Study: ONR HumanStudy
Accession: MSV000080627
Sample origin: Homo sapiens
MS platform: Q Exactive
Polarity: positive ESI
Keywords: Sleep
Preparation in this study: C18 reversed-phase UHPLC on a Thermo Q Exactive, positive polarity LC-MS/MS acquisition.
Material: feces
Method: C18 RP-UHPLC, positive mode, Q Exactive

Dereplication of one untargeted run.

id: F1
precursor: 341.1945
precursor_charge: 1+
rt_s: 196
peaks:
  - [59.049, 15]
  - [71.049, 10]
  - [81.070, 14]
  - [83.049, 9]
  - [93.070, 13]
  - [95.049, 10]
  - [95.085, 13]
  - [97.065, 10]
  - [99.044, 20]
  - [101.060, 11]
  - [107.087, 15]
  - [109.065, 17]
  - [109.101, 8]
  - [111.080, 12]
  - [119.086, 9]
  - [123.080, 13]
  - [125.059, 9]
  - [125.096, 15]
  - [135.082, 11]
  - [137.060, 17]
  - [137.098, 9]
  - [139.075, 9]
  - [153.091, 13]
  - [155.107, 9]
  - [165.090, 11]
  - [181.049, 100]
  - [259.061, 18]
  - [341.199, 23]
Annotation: Ion formula C18H29O6+; adduct and structure open. Another ion of the same compound would help confirm this. (p = 0.98).
Annotated peaks: m/z 59.049 C3H7O+; m/z 71.049 C4H7O+; m/z 81.070 C6H9+; m/z 83.049 C5H7O+; m/z 93.070 C7H9+; m/z 95.049 C6H7O+; m/z 95.085 C7H11+; m/z 97.065 C6H9O+; m/z 99.044 C5H7O2+; m/z 101.060 C5H9O2+; m/z 107.087 C8H11+; m/z 109.065 C7H9O+; m/z 109.101 C8H13+; m/z 111.080 C7H11O+; m/z 119.086 C9H11+; m/z 125.059 C7H9O2+; m/z 137.060 C8H9O2+; m/z 139.075 C8H11O2+; m/z 153.091 C9H13O2+; m/z 155.107 C9H15O2+; m/z 165.090 C10H13O2+; m/z 181.049 C9H9O4+; m/z 341.199 C18H29O6+ precursor

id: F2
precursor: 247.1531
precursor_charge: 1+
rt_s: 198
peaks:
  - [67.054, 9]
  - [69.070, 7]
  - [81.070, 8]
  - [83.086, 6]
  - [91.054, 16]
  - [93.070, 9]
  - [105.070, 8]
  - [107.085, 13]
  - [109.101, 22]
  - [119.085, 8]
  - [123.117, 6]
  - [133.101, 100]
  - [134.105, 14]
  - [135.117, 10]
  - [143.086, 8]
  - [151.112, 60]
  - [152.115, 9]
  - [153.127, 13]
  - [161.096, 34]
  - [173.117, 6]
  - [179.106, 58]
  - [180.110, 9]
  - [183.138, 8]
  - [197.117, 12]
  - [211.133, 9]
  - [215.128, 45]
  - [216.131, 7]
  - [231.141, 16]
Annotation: Likely formula C12H22O5 ([M+H]+, ion C12H23O5+). (p = 0.99).
Annotated peaks: m/z 67.054 C5H7+; m/z 69.070 C5H9+; m/z 81.070 C6H9+; m/z 83.086 C6H11+; m/z 91.054 C7H7+; m/z 93.070 C7H9+; m/z 105.070 C8H9+; m/z 107.085 C8H11+; m/z 109.101 C8H13+; m/z 119.085 C9H11+; m/z 123.117 C9H15+; m/z 133.101 C10H13+; m/z 135.117 C10H15+; m/z 143.086 C11H11+; m/z 151.112 C10H15O+; m/z 153.127 C10H17O+; m/z 161.096 C11H13O+; m/z 173.117 C9H17O3+; m/z 179.106 C11H15O2+; m/z 183.138 C11H19O2+; m/z 197.117 C11H17O3+; m/z 211.133 C12H19O3+; m/z 215.128 C11H19O4+
Ranked candidates for C12H22O5 [M+H]+: COC(=O)CC(O)CCCCCCCC(=O)O (in silico): 6%; 3-hydroxydodecanedioic acid, O=C(O)CCCCCCCCC(O)CC(=O)O: 5%; other: 89%

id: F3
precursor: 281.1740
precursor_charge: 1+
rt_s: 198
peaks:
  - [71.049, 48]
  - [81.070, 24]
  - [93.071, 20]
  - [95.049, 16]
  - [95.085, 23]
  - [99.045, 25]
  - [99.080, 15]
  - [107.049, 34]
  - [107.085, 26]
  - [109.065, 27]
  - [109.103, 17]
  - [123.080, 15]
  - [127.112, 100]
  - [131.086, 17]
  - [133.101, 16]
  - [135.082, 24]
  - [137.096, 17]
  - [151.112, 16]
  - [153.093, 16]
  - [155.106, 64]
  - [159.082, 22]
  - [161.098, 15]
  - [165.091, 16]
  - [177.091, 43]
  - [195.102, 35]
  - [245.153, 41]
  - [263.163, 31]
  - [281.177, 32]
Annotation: Ion formula C16H25O4+; adduct and structure open. (p = 0.99).
Annotated peaks: m/z 71.049 C4H7O+; m/z 81.070 C6H9+; m/z 93.071 C7H9+; m/z 95.049 C6H7O+; m/z 95.085 C7H11+; m/z 99.045 C5H7O2+; m/z 99.080 C6H11O+; m/z 107.049 C7H7O+; m/z 107.085 C8H11+; m/z 109.065 C7H9O+; m/z 127.112 C8H15O+; m/z 131.086 C10H11+; m/z 133.101 C10H13+; m/z 137.096 C9H13O+; m/z 151.112 C10H15O+; m/z 155.106 C9H15O2+; m/z 165.091 C10H13O2+; m/z 177.091 C11H13O2+; m/z 195.102 C11H15O3+; m/z 245.153 C16H21O2+; m/z 263.163 C16H23O3+; m/z 281.177 C16H25O4+ precursor

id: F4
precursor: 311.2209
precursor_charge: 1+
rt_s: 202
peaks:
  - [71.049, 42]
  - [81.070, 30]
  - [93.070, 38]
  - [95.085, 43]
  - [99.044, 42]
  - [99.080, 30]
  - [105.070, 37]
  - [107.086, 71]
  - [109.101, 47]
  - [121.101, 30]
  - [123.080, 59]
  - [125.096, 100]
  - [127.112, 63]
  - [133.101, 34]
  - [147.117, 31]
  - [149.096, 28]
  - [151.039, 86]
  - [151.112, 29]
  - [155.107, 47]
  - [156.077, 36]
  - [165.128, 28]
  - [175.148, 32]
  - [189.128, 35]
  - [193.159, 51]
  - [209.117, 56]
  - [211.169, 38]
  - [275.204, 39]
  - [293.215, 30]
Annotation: Ion formula C18H31O4+; adduct and structure open. (p = 0.99).
Annotated peaks: m/z 71.049 C4H7O+; m/z 81.070 C6H9+; m/z 93.070 C7H9+; m/z 95.085 C7H11+; m/z 99.044 C5H7O2+; m/z 99.080 C6H11O+; m/z 105.070 C8H9+; m/z 107.086 C8H11+; m/z 109.101 C8H13+; m/z 127.112 C8H15O+; m/z 133.101 C10H13+; m/z 147.117 C11H15+; m/z 151.039 C8H7O3+; m/z 151.112 C10H15O+; m/z 155.107 C9H15O2+; m/z 165.128 C11H17O+; m/z 175.148 C13H19+; m/z 193.159 C13H21O+; m/z 209.117 C12H17O3+; m/z 211.169 C13H23O2+

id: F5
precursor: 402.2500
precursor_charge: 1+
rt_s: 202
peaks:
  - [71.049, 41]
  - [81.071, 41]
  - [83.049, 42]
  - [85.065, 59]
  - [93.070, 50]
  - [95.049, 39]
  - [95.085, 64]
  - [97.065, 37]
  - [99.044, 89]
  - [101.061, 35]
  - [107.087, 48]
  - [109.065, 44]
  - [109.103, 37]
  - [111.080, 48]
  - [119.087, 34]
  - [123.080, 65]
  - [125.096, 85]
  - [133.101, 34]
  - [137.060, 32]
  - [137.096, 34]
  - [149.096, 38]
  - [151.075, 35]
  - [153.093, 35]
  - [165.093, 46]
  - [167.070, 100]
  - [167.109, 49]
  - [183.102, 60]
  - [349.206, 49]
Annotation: Ion formula C20H36NO7+; adduct and structure open. (p = 1.00).
Annotated peaks: m/z 71.049 C4H7O+; m/z 81.071 C6H9+; m/z 83.049 C5H7O+; m/z 85.065 C5H9O+; m/z 93.070 C7H9+; m/z 95.049 C6H7O+; m/z 95.085 C7H11+; m/z 97.065 C6H9O+; m/z 99.044 C5H7O2+; m/z 101.061 C5H9O2+; m/z 107.087 C8H11+; m/z 109.065 C7H9O+; m/z 111.080 C7H11O+; m/z 133.101 C10H13+; m/z 137.060 C8H9O2+; m/z 137.096 C9H13O+; m/z 151.075 C9H11O2+; m/z 167.070 C9H11O3+; m/z 183.102 C10H15O3+

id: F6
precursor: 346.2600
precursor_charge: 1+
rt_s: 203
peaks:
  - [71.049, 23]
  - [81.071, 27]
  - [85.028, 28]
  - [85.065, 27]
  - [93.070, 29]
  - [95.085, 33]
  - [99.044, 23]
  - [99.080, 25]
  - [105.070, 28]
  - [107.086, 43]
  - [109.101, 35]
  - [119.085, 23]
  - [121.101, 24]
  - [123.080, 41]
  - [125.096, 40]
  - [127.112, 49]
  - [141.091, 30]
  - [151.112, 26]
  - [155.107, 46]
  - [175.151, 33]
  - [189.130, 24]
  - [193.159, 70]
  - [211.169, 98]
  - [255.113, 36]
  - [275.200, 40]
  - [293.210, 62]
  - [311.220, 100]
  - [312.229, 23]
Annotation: Likely formula C18H32O5 ([M+NH4]+, ion C18H36NO5+). (p = 0.91).
Annotated peaks: m/z 71.049 C4H7O+; m/z 81.071 C6H9+; m/z 85.028 C4H5O2+; m/z 85.065 C5H9O+; m/z 93.070 C7H9+; m/z 95.085 C7H11+; m/z 99.044 C5H7O2+; m/z 99.080 C6H11O+; m/z 105.070 C8H9+; m/z 107.086 C8H11+; m/z 109.101 C8H13+; m/z 119.085 C9H11+; m/z 127.112 C8H15O+; m/z 141.091 C8H13O2+; m/z 151.112 C10H15O+; m/z 155.107 C9H15O2+; m/z 211.169 C13H23O2+; m/z 275.200 C18H27O2+; m/z 293.210 C18H29O3+; m/z 311.220 C18H31O4+

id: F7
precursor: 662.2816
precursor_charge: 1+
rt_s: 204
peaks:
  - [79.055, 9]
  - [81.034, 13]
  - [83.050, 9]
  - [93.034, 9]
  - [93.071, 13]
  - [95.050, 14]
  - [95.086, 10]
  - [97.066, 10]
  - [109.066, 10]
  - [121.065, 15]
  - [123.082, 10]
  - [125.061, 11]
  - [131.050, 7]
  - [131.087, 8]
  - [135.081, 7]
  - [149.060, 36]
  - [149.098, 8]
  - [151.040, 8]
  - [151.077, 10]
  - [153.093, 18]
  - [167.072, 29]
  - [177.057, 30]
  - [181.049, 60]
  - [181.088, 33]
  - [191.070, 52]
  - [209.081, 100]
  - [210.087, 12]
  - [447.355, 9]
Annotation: Ion formula C33H44NO13+; adduct and structure open. (p = 1.00).
Annotated peaks: m/z 79.055 C6H7+; m/z 81.034 C5H5O+; m/z 83.050 C5H7O+; m/z 93.034 C6H5O+; m/z 93.071 C7H9+; m/z 95.050 C6H7O+; m/z 95.086 C7H11+; m/z 97.066 C6H9O+; m/z 121.065 C8H9O+; m/z 131.050 C9H7O+; m/z 131.087 C10H11+; m/z 135.081 C9H11O+; m/z 149.060 C9H9O2+; m/z 151.040 C8H7O3+; m/z 181.049 C9H9O4+; m/z 191.070 C11H11O3+; m/z 209.081 C11H13O4+

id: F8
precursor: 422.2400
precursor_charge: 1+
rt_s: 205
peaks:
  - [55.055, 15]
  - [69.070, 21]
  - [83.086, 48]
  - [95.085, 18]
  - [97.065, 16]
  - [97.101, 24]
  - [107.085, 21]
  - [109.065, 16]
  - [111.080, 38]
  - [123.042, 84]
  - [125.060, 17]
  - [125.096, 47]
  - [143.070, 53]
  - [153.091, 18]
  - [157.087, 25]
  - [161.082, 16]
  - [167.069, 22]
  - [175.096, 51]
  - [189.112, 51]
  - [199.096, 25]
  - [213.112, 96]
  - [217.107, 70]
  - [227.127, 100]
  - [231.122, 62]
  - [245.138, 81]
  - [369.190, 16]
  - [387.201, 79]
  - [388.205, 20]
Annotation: Ion formula C19H36NO9+; adduct and structure open. (p = 1.00).
Annotated peaks: m/z 55.055 C4H7+; m/z 69.070 C5H9+; m/z 83.086 C6H11+; m/z 95.085 C7H11+; m/z 97.065 C6H9O+; m/z 97.101 C7H13+; m/z 107.085 C8H11+; m/z 109.065 C7H9O+; m/z 111.080 C7H11O+; m/z 125.060 C7H9O2+; m/z 143.070 C7H11O3+; m/z 153.091 C9H13O2+; m/z 167.069 C9H11O3+; m/z 175.096 C8H15O4+; m/z 189.112 C9H17O4+; m/z 199.096 C10H15O4+; m/z 213.112 C11H17O4+; m/z 217.107 C10H17O5+; m/z 227.127 C12H19O4+; m/z 231.122 C11H19O5+; m/z 245.138 C12H21O5+; m/z 369.190 C19H29O7+; m/z 387.201 C19H31O8+

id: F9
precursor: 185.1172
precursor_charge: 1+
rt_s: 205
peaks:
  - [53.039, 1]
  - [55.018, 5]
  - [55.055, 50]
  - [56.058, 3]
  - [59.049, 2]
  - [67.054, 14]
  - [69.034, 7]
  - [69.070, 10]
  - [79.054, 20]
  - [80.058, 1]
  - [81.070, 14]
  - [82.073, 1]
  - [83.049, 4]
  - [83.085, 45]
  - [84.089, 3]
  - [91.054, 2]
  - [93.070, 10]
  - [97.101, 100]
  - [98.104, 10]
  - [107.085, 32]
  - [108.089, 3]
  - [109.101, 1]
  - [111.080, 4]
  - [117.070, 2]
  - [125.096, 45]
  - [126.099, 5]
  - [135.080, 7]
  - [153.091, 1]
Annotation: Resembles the [M+H-H2O]+ spectrum of Azelaic acid (O=C(O)CCCCCCCC(=O)O, m/z 171.1016); the precursor differs by +CH2. 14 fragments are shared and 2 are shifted. That gives C10H17O3+. Likely change: one more CH2 (methylated form or homolog). The link is tentative.
Annotated peaks: m/z 53.039 C4H5+; m/z 55.018 C3H3O+; m/z 55.055 C4H7+; m/z 59.049 C3H7O+; m/z 67.054 C5H7+; m/z 69.034 C4H5O+; m/z 69.070 C5H9+; m/z 79.054 C6H7+; m/z 81.070 C6H9+; m/z 83.049 C5H7O+; m/z 83.085 C6H11+; m/z 91.054 C7H7+; m/z 93.070 C7H9+; m/z 97.101 C7H13+; m/z 107.085 C8H11+; m/z 109.101 C8H13+; m/z 111.080 C7H11O+; m/z 135.080 C9H11O+

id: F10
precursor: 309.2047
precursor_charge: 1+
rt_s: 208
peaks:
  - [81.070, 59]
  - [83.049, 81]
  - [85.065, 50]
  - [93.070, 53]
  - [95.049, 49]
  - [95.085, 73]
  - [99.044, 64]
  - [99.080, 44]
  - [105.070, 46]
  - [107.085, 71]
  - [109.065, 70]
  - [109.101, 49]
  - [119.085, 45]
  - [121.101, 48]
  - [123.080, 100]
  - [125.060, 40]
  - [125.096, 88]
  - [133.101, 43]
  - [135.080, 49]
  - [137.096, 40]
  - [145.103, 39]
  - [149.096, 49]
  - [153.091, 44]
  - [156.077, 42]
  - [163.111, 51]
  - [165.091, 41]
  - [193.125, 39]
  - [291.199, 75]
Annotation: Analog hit: FA 18:3;O2 | [M+H-H2O]+ | delta +15.9949 | +O. 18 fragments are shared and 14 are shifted. That gives C18H29O4+. The link is tentative.
Annotated peaks: m/z 81.070 C6H9+; m/z 83.049 C5H7O+; m/z 85.065 C5H9O+; m/z 93.070 C7H9+; m/z 95.049 C6H7O+; m/z 95.085 C7H11+; m/z 99.044 C5H7O2+; m/z 99.080 C6H11O+; m/z 105.070 C8H9+; m/z 107.085 C8H11+; m/z 109.065 C7H9O+; m/z 109.101 C8H13+; m/z 119.085 C9H11+; m/z 125.060 C7H9O2+; m/z 133.101 C10H13+; m/z 135.080 C9H11O+; m/z 137.096 C9H13O+; m/z 153.091 C9H13O2+; m/z 163.111 C11H15O+; m/z 165.091 C10H13O2+

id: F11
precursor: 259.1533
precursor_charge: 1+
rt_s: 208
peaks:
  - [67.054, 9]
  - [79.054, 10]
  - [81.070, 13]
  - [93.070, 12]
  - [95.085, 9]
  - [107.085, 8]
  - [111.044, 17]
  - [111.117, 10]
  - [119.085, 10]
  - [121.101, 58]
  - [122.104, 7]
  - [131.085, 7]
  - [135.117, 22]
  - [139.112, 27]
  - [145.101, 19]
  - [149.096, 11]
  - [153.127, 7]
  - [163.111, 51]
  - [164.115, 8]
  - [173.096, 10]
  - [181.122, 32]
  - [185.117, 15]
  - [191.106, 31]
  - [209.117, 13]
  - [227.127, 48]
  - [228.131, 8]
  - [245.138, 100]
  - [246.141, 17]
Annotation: Likely formula C13H22O5 ([M+H]+, ion C13H23O5+). (p = 0.95).
Annotated peaks: m/z 67.054 C5H7+; m/z 79.054 C6H7+; m/z 81.070 C6H9+; m/z 93.070 C7H9+; m/z 95.085 C7H11+; m/z 107.085 C8H11+; m/z 111.044 C6H7O2+; m/z 111.117 C8H15+; m/z 119.085 C9H11+; m/z 131.085 C10H11+; m/z 135.117 C10H15+; m/z 139.112 C9H15O+; m/z 145.101 C11H13+; m/z 153.127 C10H17O+; m/z 163.111 C11H15O+; m/z 173.096 C12H13O+; m/z 181.122 C11H17O2+; m/z 185.117 C10H17O3+; m/z 191.106 C12H15O2+; m/z 209.117 C12H17O3+; m/z 227.127 C12H19O4+; m/z 245.138 C12H21O5+

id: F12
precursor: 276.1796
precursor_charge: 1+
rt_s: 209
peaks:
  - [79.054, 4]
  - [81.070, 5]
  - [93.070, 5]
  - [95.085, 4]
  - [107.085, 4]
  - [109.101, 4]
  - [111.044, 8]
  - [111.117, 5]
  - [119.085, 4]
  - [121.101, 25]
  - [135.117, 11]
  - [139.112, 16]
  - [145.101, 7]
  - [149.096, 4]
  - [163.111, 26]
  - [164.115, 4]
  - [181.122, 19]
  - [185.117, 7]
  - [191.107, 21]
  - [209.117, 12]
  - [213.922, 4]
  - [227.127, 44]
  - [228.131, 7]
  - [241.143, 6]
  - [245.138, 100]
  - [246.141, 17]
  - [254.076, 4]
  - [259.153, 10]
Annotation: Likely formula C13H22O5 ([M+NH4]+, ion C13H26NO5+). (p = 0.97).
Annotated peaks: m/z 81.070 C6H9+; m/z 93.070 C7H9+; m/z 107.085 C8H11+; m/z 109.101 C8H13+; m/z 111.044 C6H7O2+; m/z 111.117 C8H15+; m/z 119.085 C9H11+; m/z 135.117 C10H15+; m/z 139.112 C9H15O+; m/z 145.101 C11H13+; m/z 163.111 C11H15O+; m/z 181.122 C11H17O2+; m/z 185.117 C10H17O3+; m/z 191.107 C12H15O2+; m/z 209.117 C12H17O3+; m/z 227.127 C12H19O4+; m/z 241.143 C13H21O4+; m/z 245.138 C12H21O5+; m/z 259.153 C13H23O5+

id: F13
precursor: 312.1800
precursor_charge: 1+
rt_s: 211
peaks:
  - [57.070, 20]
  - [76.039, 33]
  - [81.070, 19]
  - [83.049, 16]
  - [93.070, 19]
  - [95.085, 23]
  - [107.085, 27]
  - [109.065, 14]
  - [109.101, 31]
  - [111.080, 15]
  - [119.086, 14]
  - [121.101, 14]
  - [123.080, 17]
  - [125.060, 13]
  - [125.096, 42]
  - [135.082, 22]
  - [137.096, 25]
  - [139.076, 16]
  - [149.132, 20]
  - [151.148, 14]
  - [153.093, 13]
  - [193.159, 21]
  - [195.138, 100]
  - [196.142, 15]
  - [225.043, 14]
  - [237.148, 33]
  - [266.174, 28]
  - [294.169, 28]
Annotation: Ion formula C16H26NO5+; adduct and structure open. (p = 0.97).
Annotated peaks: m/z 57.070 C4H9+; m/z 76.039 C2H6NO2+; m/z 81.070 C6H9+; m/z 83.049 C5H7O+; m/z 93.070 C7H9+; m/z 95.085 C7H11+; m/z 107.085 C8H11+; m/z 109.065 C7H9O+; m/z 109.101 C8H13+; m/z 111.080 C7H11O+; m/z 119.086 C9H11+; m/z 125.060 C7H9O2+; m/z 137.096 C9H13O+; m/z 139.076 C8H11O2+; m/z 149.132 C11H17+; m/z 151.148 C11H19+; m/z 193.159 C13H21O+; m/z 195.138 C12H19O2+; m/z 237.148 C14H21O3+; m/z 266.174 C15H24NO3+; m/z 294.169 C16H24NO4+

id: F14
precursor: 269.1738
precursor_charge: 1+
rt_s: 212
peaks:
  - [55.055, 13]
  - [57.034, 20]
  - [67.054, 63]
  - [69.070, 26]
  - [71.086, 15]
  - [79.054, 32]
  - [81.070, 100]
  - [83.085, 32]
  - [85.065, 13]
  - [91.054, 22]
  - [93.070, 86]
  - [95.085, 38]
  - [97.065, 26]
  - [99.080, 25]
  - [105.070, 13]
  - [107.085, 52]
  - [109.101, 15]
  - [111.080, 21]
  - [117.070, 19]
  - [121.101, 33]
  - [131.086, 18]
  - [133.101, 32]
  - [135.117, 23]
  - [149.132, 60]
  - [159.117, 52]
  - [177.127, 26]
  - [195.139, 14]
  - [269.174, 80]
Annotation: Ion formula C15H25O4+; adduct and structure open. (p = 1.00).
Annotated peaks: m/z 55.055 C4H7+; m/z 57.034 C3H5O+; m/z 67.054 C5H7+; m/z 69.070 C5H9+; m/z 71.086 C5H11+; m/z 79.054 C6H7+; m/z 81.070 C6H9+; m/z 83.085 C6H11+; m/z 85.065 C5H9O+; m/z 91.054 C7H7+; m/z 93.070 C7H9+; m/z 95.085 C7H11+; m/z 97.065 C6H9O+; m/z 99.080 C6H11O+; m/z 105.070 C8H9+; m/z 107.085 C8H11+; m/z 109.101 C8H13+; m/z 111.080 C7H11O+; m/z 117.070 C9H9+; m/z 131.086 C10H11+; m/z 133.101 C10H13+; m/z 135.117 C10H15+; m/z 149.132 C11H17+; m/z 159.117 C12H15+; m/z 177.127 C12H17O+; m/z 195.139 C12H19O2+; m/z 269.174 C15H25O4+ precursor

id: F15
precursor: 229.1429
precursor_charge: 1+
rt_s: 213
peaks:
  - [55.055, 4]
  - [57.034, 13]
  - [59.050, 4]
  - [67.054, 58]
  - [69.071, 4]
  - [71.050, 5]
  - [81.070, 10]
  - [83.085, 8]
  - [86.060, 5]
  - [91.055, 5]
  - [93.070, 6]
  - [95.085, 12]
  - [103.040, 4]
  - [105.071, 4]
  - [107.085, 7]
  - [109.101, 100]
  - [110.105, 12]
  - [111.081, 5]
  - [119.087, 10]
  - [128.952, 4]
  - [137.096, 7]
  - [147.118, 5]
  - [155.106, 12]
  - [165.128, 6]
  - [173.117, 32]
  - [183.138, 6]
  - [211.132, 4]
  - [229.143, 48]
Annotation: Ion formula C12H21O4+; adduct and structure open. (p = 1.00).
Annotated peaks: m/z 55.055 C4H7+; m/z 57.034 C3H5O+; m/z 59.050 C3H7O+; m/z 67.054 C5H7+; m/z 71.050 C4H7O+; m/z 81.070 C6H9+; m/z 83.085 C6H11+; m/z 91.055 C7H7+; m/z 93.070 C7H9+; m/z 95.085 C7H11+; m/z 105.071 C8H9+; m/z 107.085 C8H11+; m/z 109.101 C8H13+; m/z 111.081 C7H11O+; m/z 137.096 C9H13O+; m/z 155.106 C9H15O2+; m/z 165.128 C11H17O+; m/z 173.117 C9H17O3+; m/z 183.138 C11H19O2+; m/z 211.132 C12H19O3+; m/z 229.143 C12H21O4+ precursor

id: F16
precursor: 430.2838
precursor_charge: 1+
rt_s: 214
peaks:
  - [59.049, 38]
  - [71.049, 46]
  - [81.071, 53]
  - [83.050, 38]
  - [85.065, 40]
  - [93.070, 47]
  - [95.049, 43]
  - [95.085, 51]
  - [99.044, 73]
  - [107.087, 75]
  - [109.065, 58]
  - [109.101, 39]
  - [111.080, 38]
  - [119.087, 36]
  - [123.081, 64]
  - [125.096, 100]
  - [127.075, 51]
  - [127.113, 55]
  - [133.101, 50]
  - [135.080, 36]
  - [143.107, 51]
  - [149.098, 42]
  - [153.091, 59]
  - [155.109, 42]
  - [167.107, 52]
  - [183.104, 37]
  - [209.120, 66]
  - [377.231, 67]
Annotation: Ion formula C22H40NO7+; adduct and structure open. (p = 0.99).
Annotated peaks: m/z 59.049 C3H7O+; m/z 71.049 C4H7O+; m/z 81.071 C6H9+; m/z 83.050 C5H7O+; m/z 85.065 C5H9O+; m/z 93.070 C7H9+; m/z 95.049 C6H7O+; m/z 95.085 C7H11+; m/z 99.044 C5H7O2+; m/z 107.087 C8H11+; m/z 109.065 C7H9O+; m/z 109.101 C8H13+; m/z 111.080 C7H11O+; m/z 127.075 C7H11O2+; m/z 133.101 C10H13+; m/z 135.080 C9H11O+; m/z 143.107 C8H15O2+; m/z 153.091 C9H13O2+; m/z 167.107 C10H15O2+; m/z 377.231 C22H33O5+

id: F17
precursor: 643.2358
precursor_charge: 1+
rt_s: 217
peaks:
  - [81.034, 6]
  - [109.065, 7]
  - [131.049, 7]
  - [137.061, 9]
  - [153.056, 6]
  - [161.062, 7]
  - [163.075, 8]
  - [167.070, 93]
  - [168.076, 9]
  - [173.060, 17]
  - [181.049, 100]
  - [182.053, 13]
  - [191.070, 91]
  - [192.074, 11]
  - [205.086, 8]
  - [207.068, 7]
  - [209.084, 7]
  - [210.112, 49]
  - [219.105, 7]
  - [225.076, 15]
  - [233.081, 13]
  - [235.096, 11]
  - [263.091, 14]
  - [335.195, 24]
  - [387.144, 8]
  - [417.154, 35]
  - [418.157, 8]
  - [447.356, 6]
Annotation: Likely formula C33H38O13 ([M+H]+, ion C33H39O13+). (p = 0.87).
Annotated peaks: m/z 81.034 C5H5O+; m/z 109.065 C7H9O+; m/z 131.049 C9H7O+; m/z 163.075 C10H11O2+; m/z 167.070 C9H11O3+; m/z 173.060 C11H9O2+; m/z 181.049 C9H9O4+; m/z 191.070 C11H11O3+; m/z 205.086 C12H13O3+; m/z 225.076 C11H13O5+; m/z 233.081 C13H13O4+; m/z 235.096 C13H15O4+; m/z 263.091 C14H15O5+; m/z 387.144 C21H23O7+; m/z 417.154 C22H25O8+

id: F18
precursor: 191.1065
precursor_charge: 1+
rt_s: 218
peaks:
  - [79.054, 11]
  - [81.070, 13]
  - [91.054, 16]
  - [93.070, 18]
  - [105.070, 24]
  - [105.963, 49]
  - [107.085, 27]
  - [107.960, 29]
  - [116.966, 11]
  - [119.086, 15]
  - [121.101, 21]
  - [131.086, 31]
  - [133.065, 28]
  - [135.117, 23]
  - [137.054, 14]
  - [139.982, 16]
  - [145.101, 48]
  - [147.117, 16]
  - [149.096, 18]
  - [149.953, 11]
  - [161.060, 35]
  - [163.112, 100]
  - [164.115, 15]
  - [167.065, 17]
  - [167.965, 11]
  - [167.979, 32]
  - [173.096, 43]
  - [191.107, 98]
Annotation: Ion formula C12H15O2+; adduct and structure open. (p = 1.00).
Annotated peaks: m/z 79.054 C6H7+; m/z 81.070 C6H9+; m/z 91.054 C7H7+; m/z 93.070 C7H9+; m/z 105.070 C8H9+; m/z 107.085 C8H11+; m/z 119.086 C9H11+; m/z 131.086 C10H11+; m/z 133.065 C9H9O+; m/z 135.117 C10H15+; m/z 145.101 C11H13+; m/z 147.117 C11H15+; m/z 161.060 C10H9O2+; m/z 163.112 C11H15O+; m/z 173.096 C12H13O+; m/z 191.107 C12H15O2+ precursor
Ranked candidates: Ligustilide, CCCC=C1OC(=O)C2=C1CCC=C2 as [M+H]+: 7%; O=C1CC2CCC(=O)C2CC=CCCO1 as [M+H-H2O]+: 5%; O=C1CCC23CC(=O)OC2CCCC3C1 as [M+H-H2O]+: 3%; other: 85%

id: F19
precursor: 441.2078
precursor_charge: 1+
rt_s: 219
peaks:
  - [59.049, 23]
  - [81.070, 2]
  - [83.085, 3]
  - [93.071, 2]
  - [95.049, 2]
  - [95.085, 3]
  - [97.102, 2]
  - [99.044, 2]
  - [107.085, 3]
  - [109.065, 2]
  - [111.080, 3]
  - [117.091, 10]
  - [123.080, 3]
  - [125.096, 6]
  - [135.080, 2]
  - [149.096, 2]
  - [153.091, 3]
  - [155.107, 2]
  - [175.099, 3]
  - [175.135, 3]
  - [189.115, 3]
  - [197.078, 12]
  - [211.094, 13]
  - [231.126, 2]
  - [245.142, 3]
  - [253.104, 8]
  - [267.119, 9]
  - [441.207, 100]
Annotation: Likely formula C20H34O9 ([M+Na]+, ion C20H34NaO9+). (p = 0.95).
Annotated peaks: m/z 59.049 C3H7O+; m/z 81.070 C6H9+; m/z 83.085 C6H11+; m/z 93.071 C7H9+; m/z 95.049 C6H7O+; m/z 95.085 C7H11+; m/z 97.102 C7H13+; m/z 99.044 C5H7O2+; m/z 107.085 C8H11+; m/z 109.065 C7H9O+; m/z 111.080 C7H11O+; m/z 117.091 C6H13O2+; m/z 135.080 C9H11O+; m/z 153.091 C9H13O2+; m/z 155.107 C9H15O2+; m/z 197.078 C8H14NaO4+; m/z 211.094 C9H16NaO4+; m/z 253.104 C11H18NaO5+; m/z 267.119 C12H20NaO5+; m/z 441.207 C20H34NaO9+ precursor

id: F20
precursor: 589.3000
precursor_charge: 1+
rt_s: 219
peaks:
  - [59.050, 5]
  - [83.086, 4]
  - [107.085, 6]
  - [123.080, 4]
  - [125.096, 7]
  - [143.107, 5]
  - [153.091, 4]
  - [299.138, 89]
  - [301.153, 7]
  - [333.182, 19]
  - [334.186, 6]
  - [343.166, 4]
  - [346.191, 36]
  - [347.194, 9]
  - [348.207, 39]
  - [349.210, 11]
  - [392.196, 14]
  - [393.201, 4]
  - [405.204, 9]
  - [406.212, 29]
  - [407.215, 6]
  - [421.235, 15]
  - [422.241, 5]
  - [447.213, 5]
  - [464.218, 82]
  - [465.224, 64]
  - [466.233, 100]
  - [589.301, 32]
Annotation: Likely formula C33H40N4O6 ([M+H]+, ion C33H41N4O6+). Class: Tetrapyrroles and derivatives. (p = 0.97).
Annotated peaks: m/z 59.050 C3H7O+; m/z 107.085 C8H11+; m/z 143.107 C8H15O2+; m/z 299.138 C17H19N2O3+; m/z 346.191 C22H24N3O+; m/z 348.207 C22H26N3O+; m/z 392.196 C23H26N3O3+; m/z 406.212 C24H28N3O3+; m/z 447.213 C28H31O5+; m/z 465.224 C28H33O6+; m/z 466.233 C26H32N3O5+; m/z 589.301 C33H41N4O6+ precursor

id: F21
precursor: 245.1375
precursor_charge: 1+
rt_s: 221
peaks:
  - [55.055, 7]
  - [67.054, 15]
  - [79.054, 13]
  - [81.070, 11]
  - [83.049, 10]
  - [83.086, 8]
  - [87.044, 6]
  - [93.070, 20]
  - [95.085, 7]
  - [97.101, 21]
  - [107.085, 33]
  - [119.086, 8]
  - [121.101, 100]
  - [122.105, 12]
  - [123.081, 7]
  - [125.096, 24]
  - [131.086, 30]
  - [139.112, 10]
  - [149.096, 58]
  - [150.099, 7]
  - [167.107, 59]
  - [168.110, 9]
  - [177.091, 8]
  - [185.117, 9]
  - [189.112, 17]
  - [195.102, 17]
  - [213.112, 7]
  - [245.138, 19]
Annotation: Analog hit: 10-Methoxy-10-oxodecanoic acid | COC(=O)CCCCCCCCC(=O)O | [M+H]+ | delta +27.9949 | +CO. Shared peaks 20, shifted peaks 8. Formula C12H20O5, [M+H]+. The scaffold is a hypothesis.
Annotated peaks: m/z 55.055 C4H7+; m/z 67.054 C5H7+; m/z 79.054 C6H7+; m/z 81.070 C6H9+; m/z 83.049 C5H7O+; m/z 83.086 C6H11+; m/z 93.070 C7H9+; m/z 95.085 C7H11+; m/z 97.101 C7H13+; m/z 107.085 C8H11+; m/z 119.086 C9H11+; m/z 131.086 C10H11+; m/z 139.112 C9H15O+; m/z 167.107 C10H15O2+; m/z 177.091 C11H13O2+; m/z 185.117 C10H17O3+; m/z 195.102 C11H15O3+; m/z 213.112 C11H17O4+; m/z 245.138 C12H21O5+ precursor

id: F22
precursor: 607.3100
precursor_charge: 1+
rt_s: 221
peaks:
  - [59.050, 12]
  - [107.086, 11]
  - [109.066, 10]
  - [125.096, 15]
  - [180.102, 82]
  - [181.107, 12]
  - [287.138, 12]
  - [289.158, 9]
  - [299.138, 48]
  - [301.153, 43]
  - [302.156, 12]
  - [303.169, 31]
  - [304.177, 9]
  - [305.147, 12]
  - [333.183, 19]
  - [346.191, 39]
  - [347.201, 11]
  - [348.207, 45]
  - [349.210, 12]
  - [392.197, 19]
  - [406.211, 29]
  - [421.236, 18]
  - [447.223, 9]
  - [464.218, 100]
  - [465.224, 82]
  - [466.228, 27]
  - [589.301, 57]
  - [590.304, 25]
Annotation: Likely formula C33H42N4O7 ([M+H]+, ion C33H43N4O7+). Class: Tetrapyrroles and derivatives. (p = 0.92).
Annotated peaks: m/z 59.050 C3H7O+; m/z 107.086 C8H11+; m/z 109.066 C7H9O+; m/z 180.102 C10H14NO2+; m/z 287.138 C16H19N2O3+; m/z 289.158 C21H21O+; m/z 299.138 C17H19N2O3+; m/z 301.153 C17H21N2O3+; m/z 303.169 C17H23N2O3+; m/z 304.177 C14H26NO6+; m/z 346.191 C22H24N3O+; m/z 347.201 C24H27O2+; m/z 348.207 C22H26N3O+; m/z 392.197 C23H26N3O3+; m/z 406.211 C24H28N3O3+; m/z 447.223 C22H31N4O6+; m/z 465.224 C28H33O6+; m/z 589.301 C33H41N4O6+
